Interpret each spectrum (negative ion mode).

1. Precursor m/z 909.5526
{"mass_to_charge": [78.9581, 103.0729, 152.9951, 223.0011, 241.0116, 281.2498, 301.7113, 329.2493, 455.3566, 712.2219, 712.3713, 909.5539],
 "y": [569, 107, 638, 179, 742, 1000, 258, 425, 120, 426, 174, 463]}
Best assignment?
Lipid: PI 18:1_22:5 (C49H83O13P, [M-H]-). Observed at 9.3 min.
Peak formulas, by exact mass: 281.2498: C18H33O2-; 329.2493: C22H33O2-; 455.3566: C30H47O3-; 909.5539: C49H82O13P- (precursor)

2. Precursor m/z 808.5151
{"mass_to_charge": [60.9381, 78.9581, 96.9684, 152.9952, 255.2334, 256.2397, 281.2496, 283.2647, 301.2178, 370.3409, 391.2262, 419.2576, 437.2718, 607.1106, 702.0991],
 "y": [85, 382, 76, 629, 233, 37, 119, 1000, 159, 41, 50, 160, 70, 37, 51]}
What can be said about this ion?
The ion is C44H75NO10P-. Class: Glycerophospholipids. Observed at 9.7 min.
Peak formulas, by exact mass: 255.2334: C16H31O2-; 281.2496: C18H33O2-; 283.2647: C18H35O2-; 301.2178: C20H29O2-; 391.2262: C19H36O6P-; 419.2576: C21H40O6P-; 437.2718: C28H37O4-

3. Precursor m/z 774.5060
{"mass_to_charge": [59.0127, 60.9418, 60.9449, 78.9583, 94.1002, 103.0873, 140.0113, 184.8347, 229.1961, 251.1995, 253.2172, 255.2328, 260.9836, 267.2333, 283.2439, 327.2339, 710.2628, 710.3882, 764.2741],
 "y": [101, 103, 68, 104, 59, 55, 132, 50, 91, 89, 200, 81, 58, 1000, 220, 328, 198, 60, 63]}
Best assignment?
Level 3: PE 17:1_22:6 | C44H74NO8P | [M-H]-. Observed at 9.4 min.
Peak formulas, by exact mass: 140.0113: C6H4O4-•; 267.2333: C17H31O2-; 283.2439: C21H31-; 327.2339: C22H31O2-

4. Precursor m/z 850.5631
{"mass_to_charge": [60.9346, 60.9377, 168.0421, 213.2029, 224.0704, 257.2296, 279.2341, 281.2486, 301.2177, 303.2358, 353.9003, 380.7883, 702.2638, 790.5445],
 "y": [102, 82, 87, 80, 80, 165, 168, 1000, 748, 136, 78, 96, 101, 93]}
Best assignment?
Level 3: PC 18:1_20:5 | C46H80NO8P | [M+HCOO]-. Observed at 9.3 min.
Peak formulas, by exact mass: 224.0704: C7H15NO5P-; 257.2296: C19H29-; 279.2341: C18H31O2-; 301.2177: C20H29O2-; 790.5445: C45H77NO8P- (C2H4O2 lost)

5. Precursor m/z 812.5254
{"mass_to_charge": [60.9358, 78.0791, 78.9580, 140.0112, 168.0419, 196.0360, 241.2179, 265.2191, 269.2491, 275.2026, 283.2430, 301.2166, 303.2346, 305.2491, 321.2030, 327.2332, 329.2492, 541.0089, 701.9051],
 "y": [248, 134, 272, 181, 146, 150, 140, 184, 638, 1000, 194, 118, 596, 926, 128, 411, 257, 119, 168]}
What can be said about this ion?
Level 3: PE 42:9 | C47H76NO8P | [M-H]-. Observed at 9.3 min.
Peak formulas, by exact mass: 140.0112: C6H4O4-•; 241.2179: C15H29O2-; 265.2191: C17H29O2-; 269.2491: C17H33O2-; 275.2026: C18H27O2-; 303.2346: C20H31O2-; 305.2491: C20H33O2-; 327.2332: C15H36O5P-; 329.2492: C22H33O2-

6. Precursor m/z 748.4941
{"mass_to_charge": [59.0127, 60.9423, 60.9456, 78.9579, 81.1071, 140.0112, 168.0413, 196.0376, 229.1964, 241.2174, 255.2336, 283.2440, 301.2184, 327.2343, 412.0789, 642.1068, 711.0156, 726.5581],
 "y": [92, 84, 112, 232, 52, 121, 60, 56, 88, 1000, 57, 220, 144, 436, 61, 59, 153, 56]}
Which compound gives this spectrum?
PE 15:0_22:6, C42H72NO8P, [M-H]-; phosphatidylethanolamine by its class-specific fragments. Observed at 9.4 min.
Peak formulas, by exact mass: 140.0112: C6H4O4-•; 229.1964: C17H25-; 241.2174: C15H29O2-; 255.2336: C16H31O2-; 283.2440: C21H31-; 301.2184: C20H29O2-; 327.2343: C22H31O2-

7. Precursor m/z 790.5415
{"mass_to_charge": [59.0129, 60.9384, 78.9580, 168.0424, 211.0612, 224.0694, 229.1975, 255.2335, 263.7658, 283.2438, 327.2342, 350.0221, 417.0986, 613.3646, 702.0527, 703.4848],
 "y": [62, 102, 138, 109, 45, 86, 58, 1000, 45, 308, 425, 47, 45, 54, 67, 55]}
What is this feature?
Likely formula C45H78NO8P ([M-H]-, ion C45H77NO8P-). Class: Glycerophospholipids. Observed at 9.7 min.
Peak formulas, by exact mass: 211.0612: C10H11O5-; 224.0694: C7H15NO5P-; 229.1975: C17H25-; 255.2335: C16H31O2-; 283.2438: C21H31-; 327.2342: C22H31O2-
Structure candidates for C45H78NO8P [M-H]-, most likely first: PE-NMe2(16:0/22:6(4Z,7Z,10Z,13Z,16Z,19Z)), CCC=CCC=CCC=CCC=CCC=CCC=CCCC(=O)OC(COC(=O)CCCCCCCCCCCCCCC)COP(=O)(O)OCCN(C)C (22%); PE-NMe2(22:6(4Z,7Z,10Z,13Z,16Z,19Z)/16:0), CCC=CCC=CCC=CCC=CCC=CCC=CCCC(=O)OCC(COP(=O)(O)OCCN(C)C)OC(=O)CCCCCCCCCCCCCCC (17%); none of these (61%)

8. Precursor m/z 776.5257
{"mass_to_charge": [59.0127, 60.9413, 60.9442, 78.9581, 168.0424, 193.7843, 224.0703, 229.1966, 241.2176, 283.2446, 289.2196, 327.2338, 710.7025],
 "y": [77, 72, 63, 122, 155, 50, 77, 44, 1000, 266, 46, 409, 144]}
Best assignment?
Likely formula C44H76NO8P ([M-H]-, ion C44H75NO8P-). Class: Glycerophospholipids. Observed at 9.2 min.
Peak formulas, by exact mass: 224.0703: C7H15NO5P-; 229.1966: C17H25-; 241.2176: C15H29O2-; 283.2446: C21H31-; 289.2196: C19H29O2-; 327.2338: C22H31O2-
Structure candidates for C44H76NO8P [M-H]-, most likely first: CCC=CCC=CCC=CCC=CCC=CCC=CCCC(=O)OCC(COP(=O)(O)OCCN(C)C)OC(=O)CCCCCCCCCCCCCC (18%); CCC=CCC=CCC=CCC=CCC=CCC=CCCC(=O)OC(COC(=O)CCCCCCCCCCCCCC)COP(=O)(O)OCCN(C)C (17%); none of these (65%)

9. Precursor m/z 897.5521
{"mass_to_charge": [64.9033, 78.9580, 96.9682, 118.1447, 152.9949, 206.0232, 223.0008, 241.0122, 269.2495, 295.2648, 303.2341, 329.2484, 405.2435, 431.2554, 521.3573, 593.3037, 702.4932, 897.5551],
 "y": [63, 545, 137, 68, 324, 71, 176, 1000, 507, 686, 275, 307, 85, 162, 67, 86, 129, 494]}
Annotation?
PI 39:5, C48H83O13P, [M-H]-; phosphatidylinositol by its class-specific fragments. Observed at 9.7 min.
Peak formulas, by exact mass: 241.0122: C6H10O8P-; 269.2495: C17H33O2-; 295.2648: C19H35O2-; 303.2341: C20H31O2-; 405.2435: C20H38O6P-; 897.5551: C48H82O13P- (precursor)

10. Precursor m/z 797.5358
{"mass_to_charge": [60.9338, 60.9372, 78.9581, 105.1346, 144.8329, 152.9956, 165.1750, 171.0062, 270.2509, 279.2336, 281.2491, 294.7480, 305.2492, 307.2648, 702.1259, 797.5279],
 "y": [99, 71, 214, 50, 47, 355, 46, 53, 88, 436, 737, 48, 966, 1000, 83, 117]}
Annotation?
[M-H]- of PG 38:4, C44H79O10P (rule-based lipid annotation). Sum composition; the individual chains are not resolved. Observed at 9.7 min.
Peak formulas, by exact mass: 152.9956: C3H6O5P-; 171.0062: C3H8O6P-; 279.2336: C18H31O2-; 281.2491: C18H33O2-; 305.2492: C20H33O2-; 307.2648: C20H35O2-; 797.5279: C44H78O10P- (precursor)

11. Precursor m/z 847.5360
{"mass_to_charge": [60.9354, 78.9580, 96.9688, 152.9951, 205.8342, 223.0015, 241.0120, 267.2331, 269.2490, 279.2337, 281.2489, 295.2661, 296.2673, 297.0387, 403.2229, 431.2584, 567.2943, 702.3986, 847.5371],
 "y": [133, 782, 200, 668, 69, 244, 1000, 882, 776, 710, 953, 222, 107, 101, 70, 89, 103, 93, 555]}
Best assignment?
Lipid: PI 35:2 (C44H81O13P, [M-H]-). Observed at 9.7 min.
Peak formulas, by exact mass: 223.0015: C6H8O7P-; 241.0120: C6H10O8P-; 269.2490: C17H33O2-; 279.2337: C18H31O2-; 281.2489: C18H33O2-; 295.2661: C19H35O2-; 297.0387: C9H14O9P-; 431.2584: C22H40O6P-; 847.5371: C44H80O13P- (precursor)

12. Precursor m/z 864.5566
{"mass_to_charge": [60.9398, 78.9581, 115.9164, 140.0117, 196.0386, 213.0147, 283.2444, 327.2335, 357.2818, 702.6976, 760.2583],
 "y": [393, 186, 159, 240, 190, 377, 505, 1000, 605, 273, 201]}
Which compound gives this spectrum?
Likely formula C51H80NO8P ([M-H]-, ion C51H79NO8P-). Class: Glycerophospholipids. Observed at 9.7 min.
Peak formulas, by exact mass: 140.0117: C2H7NO4P-; 196.0386: C5H11NO5P-; 283.2444: C21H31-; 327.2335: C22H31O2-; 357.2818: C24H37O2-

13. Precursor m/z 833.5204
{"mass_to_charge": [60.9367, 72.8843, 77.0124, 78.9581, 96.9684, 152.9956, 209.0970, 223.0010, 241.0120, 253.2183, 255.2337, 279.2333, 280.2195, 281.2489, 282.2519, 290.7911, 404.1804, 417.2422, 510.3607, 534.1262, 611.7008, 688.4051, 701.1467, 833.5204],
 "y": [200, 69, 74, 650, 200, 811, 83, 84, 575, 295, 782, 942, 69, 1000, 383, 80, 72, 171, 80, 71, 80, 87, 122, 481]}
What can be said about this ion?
Lipid: PI 34:2 (C43H79O13P, [M-H]-). Sum composition; the individual chains are not resolved. Observed at 9.3 min.
Peak formulas, by exact mass: 152.9956: C3H6O5P-; 253.2183: C16H29O2-; 255.2337: C16H31O2-; 279.2333: C18H31O2-; 281.2489: C18H33O2-; 417.2422: C21H38O6P-; 833.5204: C43H78O13P- (precursor)

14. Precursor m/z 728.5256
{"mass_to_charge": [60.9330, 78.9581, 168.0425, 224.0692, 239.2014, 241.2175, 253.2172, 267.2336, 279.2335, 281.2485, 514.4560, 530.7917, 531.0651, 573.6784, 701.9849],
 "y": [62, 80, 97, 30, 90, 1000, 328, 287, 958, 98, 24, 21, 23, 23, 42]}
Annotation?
Likely formula C40H76NO8P ([M-H]-, ion C40H75NO8P-). Class: Glycerophospholipids. Observed at 9.5 min.
Peak formulas, by exact mass: 241.2175: C15H29O2-; 267.2336: C17H31O2-; 279.2335: C18H31O2-

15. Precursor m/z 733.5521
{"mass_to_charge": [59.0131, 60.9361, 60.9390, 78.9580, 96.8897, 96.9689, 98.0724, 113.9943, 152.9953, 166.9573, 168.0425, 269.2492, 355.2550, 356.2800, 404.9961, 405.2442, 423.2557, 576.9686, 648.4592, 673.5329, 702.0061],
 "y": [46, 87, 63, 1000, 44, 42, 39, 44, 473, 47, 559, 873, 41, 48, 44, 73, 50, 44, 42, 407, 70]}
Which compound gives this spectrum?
SM 33:1;O2, C38H77N2O6P, [M+HCOO]-; sphingomyelin by its class-specific fragments. Observed at 9.5 min.
Peak formulas, by exact mass: 269.2492: C17H33O2-; 405.2442: C20H38O6P-; 673.5329: C37H74N2O6P- (C2H4O2 lost)

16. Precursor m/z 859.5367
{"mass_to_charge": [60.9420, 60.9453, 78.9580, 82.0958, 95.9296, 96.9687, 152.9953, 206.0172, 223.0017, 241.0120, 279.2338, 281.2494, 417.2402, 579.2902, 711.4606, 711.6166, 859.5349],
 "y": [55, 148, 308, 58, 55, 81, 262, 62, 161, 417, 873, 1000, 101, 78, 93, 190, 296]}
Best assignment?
phosphatidylinositol; PI 18:1_18:2; C45H81O13P; [M-H]-. Observed at 9.4 min.
Peak formulas, by exact mass: 223.0017: C6H8O7P-; 241.0120: C6H10O8P-; 279.2338: C18H31O2-; 281.2494: C18H33O2-; 859.5349: C45H80O13P- (precursor)

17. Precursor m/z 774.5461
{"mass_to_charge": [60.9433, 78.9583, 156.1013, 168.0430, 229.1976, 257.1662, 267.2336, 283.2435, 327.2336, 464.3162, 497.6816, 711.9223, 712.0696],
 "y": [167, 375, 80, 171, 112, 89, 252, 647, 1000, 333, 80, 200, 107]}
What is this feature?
Likely formula C45H78NO7P ([M-H]-, ion C45H77NO7P-). Class: Glycerophospholipids. Observed at 9.6 min.
Peak formulas, by exact mass: 168.0430: C4H11NO4P-; 229.1976: C17H25-; 267.2336: C17H31O2-; 283.2435: C21H31-; 327.2336: C22H31O2-; 464.3162: C23H47NO6P-

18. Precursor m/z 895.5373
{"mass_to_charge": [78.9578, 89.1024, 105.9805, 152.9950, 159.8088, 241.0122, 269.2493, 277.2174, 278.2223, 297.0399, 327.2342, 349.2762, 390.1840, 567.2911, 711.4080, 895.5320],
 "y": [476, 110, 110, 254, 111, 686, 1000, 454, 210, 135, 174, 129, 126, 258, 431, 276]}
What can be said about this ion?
phosphatidylinositol; PI 17:0_22:6; C48H81O13P; [M-H]-. Observed at 9.4 min.
Peak formulas, by exact mass: 241.0122: C6H10O8P-; 269.2493: C17H33O2-; 297.0399: C9H14O9P-; 327.2342: C22H31O2-; 349.2762: C22H37O3-; 895.5320: C48H80O13P- (precursor)

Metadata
Organism: Danio rerio
Acquired on: Thermo Q Exactive HF-X Orbitrap
Preparation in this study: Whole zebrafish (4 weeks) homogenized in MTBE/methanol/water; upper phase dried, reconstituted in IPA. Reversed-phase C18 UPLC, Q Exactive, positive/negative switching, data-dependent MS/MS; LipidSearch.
Material: muscle
Method: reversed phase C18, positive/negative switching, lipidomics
Genotype: tango2 mutant
Time: 4 weeks
Sample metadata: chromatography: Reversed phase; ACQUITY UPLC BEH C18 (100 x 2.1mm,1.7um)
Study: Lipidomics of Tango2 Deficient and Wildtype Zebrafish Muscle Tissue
